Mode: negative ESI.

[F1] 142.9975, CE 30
53.0019 (6, C3HO- (loss of C2H2O4)), 71.0126 (23, C3H3O2- (loss of C2O3)), 87.0078 (4, C3H3O3- (loss of C2O2)), 96.9921 (7, C4HO3- (loss of CH2O2)), 112.9870 (12, C4HO4- (loss of CH2O)), 124.9870 (47), 126.0578 (4), 137.1113 (3), 140.9821 (7), 142.9975 (100, precursor)
-> The ion is C5H3O5-. Observed at 229 s.

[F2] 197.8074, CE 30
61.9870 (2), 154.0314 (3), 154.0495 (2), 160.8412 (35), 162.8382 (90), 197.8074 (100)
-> No confident match or formula. Observed at 229 s.

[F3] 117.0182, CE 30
73.0282 (100, C3H5O2- (loss of CO2)), 99.0077 (11, C4H3O3- (loss of H2O)), 99.9244 (10), 117.0181 (18, precursor)
-> The ion is C4H5O4-. Observed at 230 s.

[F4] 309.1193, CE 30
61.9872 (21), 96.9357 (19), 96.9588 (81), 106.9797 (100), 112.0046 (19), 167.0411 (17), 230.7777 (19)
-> Unassigned. Observed at 231 s.

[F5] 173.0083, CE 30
55.0176 (4, C3H3O- (loss of C3H2O5)), 57.0332 (3, C3H5O- (loss of C3O5)), 59.0126 (4, C2H3O2- acetate or sugar cross-ring ion), 71.0125 (100, C3H3O2- (loss of C3H2O4)), 73.0281 (3, C3H5O2- (loss of C3O4)), 83.0126 (8, C4H3O2- (loss of C2H2O4)), 85.0281 (5, C4H5O2- (loss of C2O4)), 99.0076 (48, C4H3O3- (loss of C2H2O3)), 111.0441 (4), 112.9869 (15, C4HO4- (*C1OC(=O)C(=O)C1=O)), 124.9869 (16), 142.9976 (70, C5H3O5- (loss of CH2O)), 155.0343 (4), 173.0084 (35, precursor)
-> Level 2: Dehydroascorbic acid | C6H6O6 | [M-H]- | OCC(O)C1OC(=O)C(=O)C1=O Stereochemistry is not determined. Class: Lactones. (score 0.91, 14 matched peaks). Observed at 232 s.

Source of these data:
Species: Arabidopsis thaliana
MS platform: Thermo Q Exactive HF hybrid Orbitrap
Material: plant tissue
Method: HILIC amide, negative mode
Title: Arabidopsis Nit1 knockout metabolomics
Repository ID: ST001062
